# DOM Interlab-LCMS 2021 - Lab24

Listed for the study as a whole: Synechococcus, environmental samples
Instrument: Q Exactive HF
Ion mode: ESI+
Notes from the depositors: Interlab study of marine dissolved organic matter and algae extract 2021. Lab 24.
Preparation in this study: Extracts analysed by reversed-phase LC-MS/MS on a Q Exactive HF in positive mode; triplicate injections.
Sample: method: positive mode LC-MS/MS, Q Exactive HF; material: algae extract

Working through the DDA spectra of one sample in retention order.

MsmsSpectrum(id=1, charge="1+", retentionTimeS=964, selectedIonMz=181.1223, mzs=[93.070, 107.086, 121.101, 123.081, 125.060, 135.117, 145.101, 163.112, 163.148, 181.122], intensities=[8.67, 12.52, 70.75, 27.95, 9.77, 21.35, 7.37, 29.03, 9.42, 100.00], label=["C7H9+", "C8H11+", "", "C8H11O+", "C7H9O2+", "C10H15+", "C11H13+", "C11H15O+", "", "C11H17O2+ precursor"])
ID: Composition C11H17O2+; not identified further.

MsmsSpectrum(id=2, charge="1+", retentionTimeS=965, selectedIonMz=237.1486, mzs=[109.101, 123.081, 137.096, 138.104, 159.117, 191.143, 192.102, 219.102, 219.138, 237.148], intensities=[30.37, 17.46, 100.00, 90.19, 17.57, 21.67, 18.19, 15.78, 39.01, 84.33], label=["C8H13+", "C8H11O+", "C9H13O+", "", "C12H15+", "C13H19O+", "", "", "C14H19O2+", "C14H21O3+ precursor"])
ID: Composition C14H21O3+; not identified further.

MsmsSpectrum(id=3, charge="1+", retentionTimeS=967, selectedIonMz=240.1595, mzs=[154.123, 156.103, 163.112, 164.079, 166.159, 180.066, 194.154, 222.149, 223.133, 240.160], intensities=[5.10, 4.07, 3.79, 4.83, 9.17, 42.55, 100.00, 4.37, 3.16, 26.93], label=["C9H16NO+", "C8H14NO2+", "", "", "C11H20N+", "", "C12H20NO+", "C13H20NO2+", "", "C13H22NO3+ precursor"])
ID: Composition C13H22NO3+; not identified further.
Possible structures for C13H21NO3 [M+H]+ (probability): 2-(hept-6-ynoylamino)-3-methylpentanoic acid, C#CCCCCC(=O)NC(C(=O)O)C(C)CC (6%); 2-(hept-6-ynoylamino)-4-methylpentanoic acid, C#CCCCCC(=O)NC(CC(C)C)C(=O)O (6%); something else (88%)

MsmsSpectrum(id=4, charge="1+", retentionTimeS=968, selectedIonMz=179.1067, mzs=[69.034, 93.070, 107.086, 109.065, 119.086, 121.065, 133.101, 143.086, 161.096, 179.107], intensities=[5.26, 9.08, 11.77, 7.73, 9.62, 100.00, 29.98, 9.58, 49.39, 81.88], label=["C4H5O+", "C7H9+", "C8H11+", "C7H9O+", "C9H11+", "C8H9O+", "C10H13+", "C11H11+", "C11H13O+", "C11H15O2+ precursor"])
ID: Composition C11H15O2+; not identified further.

MsmsSpectrum(id=5, charge="1+", retentionTimeS=968, selectedIonMz=258.1702, mzs=[121.101, 133.065, 147.117, 149.096, 163.112, 191.107, 209.117, 216.008], intensities=[8.01, 14.43, 5.68, 3.41, 17.91, 100.00, 49.32, 3.08], label=["", "C9H9O+", "C11H15+", "", "C11H15O+", "C12H15O2+", "C12H17O3+", ""])
ID: Composition C13H24NO4+; not identified further.

MsmsSpectrum(id=6, charge="1+", retentionTimeS=968, selectedIonMz=246.1702, mzs=[121.065, 121.101, 123.117, 133.101, 151.112, 161.096, 169.122, 179.107, 193.122, 211.133], intensities=[55.03, 46.80, 23.22, 19.90, 71.34, 33.79, 13.93, 100.00, 22.51, 49.05], label=["C8H9O+", "", "C9H15+", "C10H13+", "C10H15O+", "C11H13O+", "C10H17O2+", "C11H15O2+", "C12H17O2+", "C12H19O3+"])
ID: Composition C12H24NO4+; not identified further.

MsmsSpectrum(id=7, charge="1+", retentionTimeS=969, selectedIonMz=229.1436, mzs=[121.065, 123.117, 133.101, 151.112, 161.096, 169.123, 179.107, 193.123, 197.117, 211.133], intensities=[67.53, 32.86, 57.13, 100.00, 59.72, 69.14, 96.68, 35.13, 37.74, 66.85], label=["C8H9O+", "C9H15+", "C10H13+", "C10H15O+", "C11H13O+", "C10H17O2+", "C11H15O2+", "C12H17O2+", "C11H17O3+", "C12H19O3+"])
ID: Likely formula C12H20O4 ([M+H]+, ion C12H21O4+).

MsmsSpectrum(id=8, charge="1+", retentionTimeS=970, selectedIonMz=191.1068, mzs=[59.049, 105.070, 121.101, 133.065, 135.117, 145.101, 149.096, 163.112, 173.096, 191.107], intensities=[38.13, 10.98, 17.53, 13.35, 10.08, 20.85, 9.27, 10.26, 13.81, 100.00], label=["C3H7O+", "C8H9+", "", "C9H9O+", "C10H15+", "C11H13+", "C10H13O+", "C11H15O+", "C12H13O+", "C12H15O2+ precursor"])
ID: Composition C12H15O2+; not identified further. Possibly an in-source product of 5.

MsmsSpectrum(id=9, charge="1+", retentionTimeS=970, selectedIonMz=232.1545, mzs=[95.086, 99.081, 109.101, 119.086, 137.096, 165.091, 169.123, 186.092, 197.118, 215.128], intensities=[22.89, 8.87, 17.33, 15.03, 100.00, 34.06, 62.99, 15.81, 12.74, 32.76], label=["C7H11+", "C6H11O+", "C8H13+", "C9H11+", "C9H13O+", "C10H13O2+", "C10H17O2+", "", "C11H17O3+", "C11H19O4+"])
ID: Composition C11H22NO4+; not identified further.

MsmsSpectrum(id=10, charge="1+", retentionTimeS=971, selectedIonMz=221.1538, mzs=[109.101, 111.080, 119.085, 137.096, 153.091, 161.096, 165.091, 175.148, 193.159, 221.154], intensities=[31.67, 45.36, 29.66, 53.96, 37.57, 78.47, 65.67, 56.20, 90.62, 100.00], label=["C8H13+", "C7H11O+", "C9H11+", "C9H13O+", "C9H13O2+", "C11H13O+", "C10H13O2+", "C13H19+", "C13H21O+", "C14H21O2+ precursor"])
ID: Composition C14H21O2+; not identified further.

MsmsSpectrum(id=11, charge="1+", retentionTimeS=972, selectedIonMz=161.0961, mzs=[87.044, 91.054, 101.060, 105.070, 119.086, 129.055, 133.065, 133.101, 143.086, 161.096], intensities=[9.60, 4.43, 14.40, 15.26, 6.51, 11.69, 18.33, 48.78, 6.80, 100.00], label=["", "C7H7+", "", "C8H9+", "C9H11+", "", "C9H9O+", "C10H13+", "C11H11+", "C11H13O+ precursor"])
ID: Composition C11H13O+; not identified further. May be an in-source fragment of 6.

MsmsSpectrum(id=12, charge="1+", retentionTimeS=972, selectedIonMz=173.1173, mzs=[67.054, 95.086, 109.101, 113.060, 117.091, 137.096, 141.091, 149.962, 155.107, 173.117], intensities=[41.89, 53.96, 100.00, 20.90, 15.28, 14.62, 58.06, 13.72, 19.48, 18.98], label=["C5H7+", "C7H11+", "C8H13+", "C6H9O2+", "C6H13O2+", "C9H13O+", "C8H13O2+", "", "C9H15O2+", "C9H17O3+ precursor"])
ID: Composition C9H17O3+; not identified further.

MsmsSpectrum(id=13, charge="1+", retentionTimeS=973, selectedIonMz=215.1279, mzs=[95.086, 109.101, 119.086, 127.112, 137.096, 155.107, 165.091, 173.117, 183.102, 215.127], intensities=[18.13, 56.25, 24.52, 33.45, 55.47, 15.94, 17.29, 100.00, 17.87, 11.07], label=["C7H11+", "C8H13+", "C9H11+", "C8H15O+", "C9H13O+", "C9H15O2+", "C10H13O2+", "C9H17O3+", "C10H15O3+", "C11H19O4+ precursor"])
ID: Composition C11H19O4+; not identified further.

MsmsSpectrum(id=14, charge="1+", retentionTimeS=974, selectedIonMz=211.1329, mzs=[99.044, 107.086, 121.065, 121.101, 123.117, 133.101, 151.112, 175.148, 193.086, 193.123], intensities=[36.11, 41.99, 36.01, 88.18, 35.13, 100.00, 70.80, 47.92, 49.00, 45.43], label=["C5H7O2+", "C8H11+", "C8H9O+", "", "C9H15+", "C10H13+", "C10H15O+", "", "", "C12H17O2+"])
ID: Composition C12H19O3+; not identified further.

MsmsSpectrum(id=15, charge="1+", retentionTimeS=974, selectedIonMz=215.1643, mzs=[67.054, 95.086, 109.101, 119.086, 127.112, 137.096, 155.107, 165.091, 173.117, 183.102], intensities=[12.72, 14.97, 57.76, 26.56, 30.79, 51.76, 19.60, 18.52, 100.00, 19.95], label=["C5H7+", "C7H11+", "C8H13+", "C9H11+", "C8H15O+", "C9H13O+", "C9H15O2+", "", "C9H17O3+", ""])
ID: Likely formula C12H22O3 ([M+H]+, ion C12H23O3+).

MsmsSpectrum(id=16, charge="1+", retentionTimeS=975, selectedIonMz=169.1223, mzs=[81.070, 93.070, 95.086, 107.086, 109.065, 109.101, 123.117, 133.101, 151.112, 169.122], intensities=[29.03, 34.55, 26.95, 100.00, 32.84, 39.55, 55.47, 27.81, 60.64, 30.81], label=["C6H9+", "C7H9+", "C7H11+", "C8H11+", "C7H9O+", "C8H13+", "C9H15+", "C10H13+", "C10H15O+", "C10H17O2+ precursor"])
ID: Composition C10H17O2+; not identified further.

MsmsSpectrum(id=17, charge="1+", retentionTimeS=975, selectedIonMz=167.1067, mzs=[81.070, 93.070, 97.029, 107.086, 111.044, 121.065, 121.101, 131.086, 149.096, 167.107], intensities=[15.87, 37.52, 43.65, 25.02, 26.49, 27.49, 61.08, 44.09, 51.42, 100.00], label=["C6H9+", "C7H9+", "C5H5O2+", "C8H11+", "C6H7O2+", "C8H9O+", "", "C10H11+", "C10H13O+", "C10H15O2+ precursor"])
ID: Composition C10H15O2+; not identified further.

MsmsSpectrum(id=18, charge="1+", retentionTimeS=976, selectedIonMz=157.1223, mzs=[69.070, 81.070, 93.070, 97.065, 97.101, 111.081, 111.117, 121.101, 139.076, 139.112], intensities=[100.00, 30.93, 44.26, 41.80, 60.69, 36.43, 40.11, 57.52, 50.10, 83.45], label=["C5H9+", "C6H9+", "C7H9+", "C6H9O+", "C7H13+", "C7H11O+", "C8H15+", "", "", "C9H15O+"])
ID: Likely formula C9H16O2 ([M+H]+, ion C9H17O2+).
Possible structures for C9H16O2 [M+H]+ (probability): Hept-trans-2-en-1-yl acetate, CCCCC=CCOC(C)=O (3%); hex-2-en-1-yl propanoate, CCCC=CCOC(=O)CC (3%); Delta-nonalactone, CCCCC1CCCC(=O)O1 (3%); Allyl hexanoate, C=CCOC(=O)CCCCC (3%); something else (88%)

MsmsSpectrum(id=19, charge="1+", retentionTimeS=977, selectedIonMz=245.1385, mzs=[87.044, 107.086, 109.101, 115.039, 127.112, 133.050, 173.117, 217.086, 227.129, 245.138], intensities=[5.84, 4.11, 100.00, 17.21, 40.87, 4.11, 4.20, 4.22, 4.15, 5.87], label=["C4H7O2+", "C8H11+", "C8H13+", "C5H7O3+", "C8H15O+", "C5H9O4+", "C9H17O3+", "", "C12H19O4+", "C12H21O5+ precursor"])
ID: Best ion formula, uncertain: C12H21O5+.

MsmsSpectrum(id=20, charge="1+", retentionTimeS=978, selectedIonMz=274.1650, mzs=[133.101, 161.096, 165.091, 179.107, 193.086, 207.102, 211.097, 211.133, 225.112, 239.128], intensities=[16.13, 14.12, 36.01, 25.59, 80.08, 20.34, 97.85, 15.58, 100.00, 28.74], label=["C10H13+", "C11H13O+", "C10H13O2+", "C11H15O2+", "C11H13O3+", "C12H15O3+", "C11H15O4+", "C12H19O3+", "C12H17O4+", "C13H19O4+"])
ID: Likely formula C13H20O5 ([M+NH4]+, ion C13H24NO5+).

MsmsSpectrum(id=21, charge="1+", retentionTimeS=978, selectedIonMz=207.1381, mzs=[109.065, 111.081, 121.101, 133.101, 147.117, 149.096, 165.128, 171.117, 189.128, 207.138], intensities=[50.29, 54.93, 16.89, 15.12, 39.36, 26.37, 49.34, 20.48, 56.98, 100.00], label=["C7H9O+", "C7H11O+", "", "C10H13+", "C11H15+", "C10H13O+", "C11H17O+", "C13H15+", "C13H17O+", "C13H19O2+ precursor"])
ID: Composition C13H19O2+; not identified further.

MsmsSpectrum(id=22, charge="1+", retentionTimeS=978, selectedIonMz=155.1067, mzs=[67.054, 81.070, 93.070, 95.086, 99.044, 109.101, 119.086, 127.112, 137.096, 155.107], intensities=[33.25, 33.67, 12.79, 61.43, 14.14, 100.00, 14.47, 43.16, 36.79, 31.88], label=["C5H7+", "C6H9+", "C7H9+", "C7H11+", "C5H7O2+", "C8H13+", "C9H11+", "C8H15O+", "C9H13O+", "C9H15O2+ precursor"])
ID: Likely formula C9H14O2 ([M+H]+, ion C9H15O2+).
Possible structures for C9H14O2 [M+H]+ (probability): 4-Oxo-2-nonenal, CCCCCC(=O)C=CC=O (17%); 5-pentyl-3H-furan-2-one, CCCCCC1=CCC(=O)O1 (10%); 2-oxonon-3-enal, CCCCCC=CC(=O)C=O (7%); something else (66%)

MsmsSpectrum(id=23, charge="1+", retentionTimeS=979, selectedIonMz=191.1431, mzs=[59.049, 69.070, 95.049, 109.065, 109.101, 121.065, 123.081, 135.081, 173.133, 191.143], intensities=[16.85, 34.59, 20.58, 43.80, 7.71, 10.88, 10.28, 11.65, 7.70, 100.00], label=["C3H7O+", "C5H9+", "C6H7O+", "C7H9O+", "C8H13+", "C8H9O+", "C8H11O+", "C9H11O+", "C13H17+", "C13H19O+ precursor"])
ID: Composition C13H19O+; not identified further.

MsmsSpectrum(id=24, charge="1+", retentionTimeS=979, selectedIonMz=195.1381, mzs=[89.060, 95.086, 107.086, 121.101, 135.117, 137.096, 139.039, 163.039, 177.164, 195.138], intensities=[20.84, 15.50, 15.77, 100.00, 31.13, 19.86, 20.67, 47.56, 46.07, 43.21], label=["", "C7H11+", "C8H11+", "", "C10H15+", "C9H13O+", "", "", "", "C12H19O2+ precursor"])
ID: Composition C12H19O2+; not identified further.

MsmsSpectrum(id=25, charge="1+", retentionTimeS=979, selectedIonMz=267.1592, mzs=[103.039, 133.101, 147.117, 165.128, 193.086, 207.139, 221.154, 231.138, 249.149, 267.159], intensities=[24.34, 28.88, 10.52, 87.89, 16.69, 24.76, 12.81, 11.54, 63.18, 100.00], label=["C4H7O3+", "C10H13+", "C11H15+", "C11H17O+", "C11H13O3+", "C13H19O2+", "C14H21O2+", "C15H19O2+", "C15H21O3+", "C15H23O4+ precursor"])
ID: Composition C15H23O4+; not identified further.

MsmsSpectrum(id=26, charge="1+", retentionTimeS=980, selectedIonMz=199.1693, mzs=[69.070, 83.086, 97.101, 107.086, 111.117, 121.101, 123.081, 163.148, 181.123, 199.169], intensities=[86.77, 18.03, 11.22, 13.37, 100.00, 17.38, 11.51, 17.85, 13.35, 11.51], label=["C5H9+", "C6H11+", "C7H13+", "C8H11+", "C8H15+", "", "", "C12H19+", "", "C12H23O2+ precursor"])
ID: Likely formula C12H22O2 ([M+H]+, ion C12H23O2+).

MsmsSpectrum(id=27, charge="1+", retentionTimeS=981, selectedIonMz=235.1695, mzs=[57.070, 85.028, 101.060, 133.101, 157.065, 175.148, 179.107, 217.122, 217.195, 235.170], intensities=[3.41, 4.37, 5.63, 2.33, 6.56, 2.46, 15.93, 2.23, 7.58, 100.00], label=["C4H9+", "C4H5O2+", "C5H9O2+", "C10H13+", "", "C13H19+", "C11H15O2+", "", "", "C15H23O2+ precursor"])
ID: Likely formula C15H22O2 ([M+H]+, ion C15H23O2+).

MsmsSpectrum(id=28, charge="1+", retentionTimeS=981, selectedIonMz=456.2495, mzs=[243.113, 257.129, 285.124, 303.134, 394.202, 411.228, 421.212, 422.196, 439.223, 456.250], intensities=[2.80, 33.08, 21.55, 39.77, 50.44, 21.68, 5.90, 10.57, 29.17, 100.00], label=["C14H15N2O2+", "C15H17N2O2+", "C16H17N2O3+", "C16H19N2O4+", "C24H28NO4+", "C24H31N2O4+", "C25H29N2O4+", "", "C25H31N2O5+", "C25H34N3O5+ precursor"])
ID: Composition C25H34N3O5+; not identified further.

MsmsSpectrum(id=29, charge="1+", retentionTimeS=982, selectedIonMz=205.1225, mzs=[87.044, 147.081, 149.024, 163.112, 187.112, 205.123], intensities=[100.00, 5.00, 11.47, 13.27, 3.32, 11.40], label=["C4H7O2+", "C10H11O+", "", "C11H15O+", "", "C13H17O2+ precursor"])
ID: Composition C13H17O2+; not identified further.

MsmsSpectrum(id=30, charge="1+", retentionTimeS=983, selectedIonMz=199.1330, mzs=[69.070, 107.086, 111.117, 121.101, 135.117, 153.128, 163.112, 163.148, 181.122, 182.126], intensities=[67.53, 18.03, 68.31, 21.84, 20.42, 17.25, 16.11, 15.43, 100.00, 13.50], label=["C5H9+", "C8H11+", "C8H15+", "", "C10H15+", "C10H17O+", "C11H15O+", "", "C11H17O2+", ""])
ID: Likely formula C11H18O3 ([M+H]+, ion C11H19O3+).

MsmsSpectrum(id=31, charge="1+", retentionTimeS=984, selectedIonMz=201.1122, mzs=[81.070, 85.065, 95.086, 101.060, 109.065, 111.044, 127.076, 129.055, 147.065, 155.143], intensities=[19.90, 16.76, 13.02, 23.11, 11.65, 11.29, 100.00, 14.83, 10.68, 11.58], label=["C6H9+", "C5H9O+", "C7H11+", "C5H9O2+", "C7H9O+", "C6H7O2+", "C7H11O2+", "C6H9O3+", "C6H11O4+", ""])
ID: Composition C10H17O4+; not identified further.

MsmsSpectrum(id=32, charge="1+", retentionTimeS=988, selectedIonMz=213.1122, mzs=[69.070, 83.086, 107.086, 111.044, 121.101, 135.081, 153.091, 163.075, 181.086, 195.138], intensities=[34.59, 34.79, 83.40, 40.41, 42.11, 66.50, 93.75, 57.96, 100.00, 47.14], label=["C5H9+", "C6H11+", "C8H11+", "C6H7O2+", "", "C9H11O+", "C9H13O2+", "C10H11O2+", "C10H13O3+", ""])
ID: Composition C11H17O4+; not identified further.

MsmsSpectrum(id=33, charge="1+", retentionTimeS=989, selectedIonMz=179.1066, mzs=[59.049, 107.086, 119.086, 121.065, 131.974, 133.101, 135.117, 161.096, 163.112, 179.107], intensities=[10.35, 15.15, 20.62, 13.40, 9.74, 35.21, 8.92, 40.36, 13.94, 100.00], label=["C3H7O+", "C8H11+", "C9H11+", "C8H9O+", "", "C10H13+", "C10H15+", "C11H13O+", "", "C11H15O2+ precursor"])
ID: Composition C11H15O2+; not identified further.

MsmsSpectrum(id=34, charge="1+", retentionTimeS=990, selectedIonMz=258.1701, mzs=[95.086, 121.101, 153.128, 155.107, 177.164, 181.123, 194.191, 218.211, 240.196, 241.143], intensities=[4.90, 5.76, 3.77, 3.52, 3.77, 100.00, 3.96, 7.82, 26.34, 17.53], label=["C7H11+", "", "", "", "", "C11H17O2+", "", "", "", "C13H21O4+"])
ID: Composition C13H24NO4+; not identified further.

MsmsSpectrum(id=35, charge="1+", retentionTimeS=992, selectedIonMz=229.1436, mzs=[95.086, 109.101, 133.101, 141.091, 151.112, 161.096, 179.107, 197.117, 215.128, 229.144], intensities=[8.62, 15.50, 54.59, 7.64, 34.62, 15.60, 24.67, 9.24, 100.00, 15.61], label=["C7H11+", "C8H13+", "C10H13+", "C8H13O2+", "C10H15O+", "C11H13O+", "C11H15O2+", "C11H17O3+", "C11H19O4+", "C12H21O4+ precursor"])
ID: Likely formula C12H20O4 ([M+H]+, ion C12H21O4+).

MsmsSpectrum(id=36, charge="1+", retentionTimeS=994, selectedIonMz=217.1072, mzs=[69.070, 97.101, 111.044, 111.117, 125.096, 129.055, 139.112, 155.070, 173.081, 217.107], intensities=[33.33, 18.77, 31.18, 49.66, 28.49, 19.24, 22.09, 78.27, 96.78, 100.00], label=["C5H9+", "C7H13+", "C6H7O2+", "C8H15+", "C8H13O+", "C6H9O3+", "C9H15O+", "C8H11O3+", "C8H13O4+", "C10H17O5+ precursor"])
ID: Composition C10H17O5+; not identified further.

MsmsSpectrum(id=37, charge="1+", retentionTimeS=995, selectedIonMz=171.1015, mzs=[69.070, 83.086, 93.070, 95.086, 107.086, 125.096, 125.133, 135.117, 153.091, 153.128], intensities=[100.00, 53.66, 43.21, 42.31, 48.75, 69.92, 41.16, 46.53, 73.54, 54.59], label=["C5H9+", "C6H11+", "C7H9+", "C7H11+", "C8H11+", "C8H13O+", "", "", "C9H13O2+", ""])
ID: Likely formula C9H14O3 ([M+H]+, ion C9H15O3+).
Possible structures for C9H14O3 [M+H]+ (probability): 4-hydroxybut-2-enyl 2-methylbut-2-enoate, CC=C(C)C(=O)OCC=CCO (10%); Myrotheciumone A, CC1C2CC(=O)OC2CC1(C)O (5%); something else (85%)

MsmsSpectrum(id=38, charge="1+", retentionTimeS=995, selectedIonMz=213.1486, mzs=[67.054, 69.070, 81.070, 93.070, 107.086, 121.101, 135.117, 149.133, 159.117, 195.138], intensities=[51.03, 46.56, 84.77, 76.32, 64.26, 57.57, 53.27, 100.00, 45.75, 66.65], label=["C5H7+", "C5H9+", "C6H9+", "C7H9+", "C8H11+", "", "C10H15+", "C11H17+", "C12H15+", "C12H19O2+"])
ID: Composition C12H21O3+; not identified further.
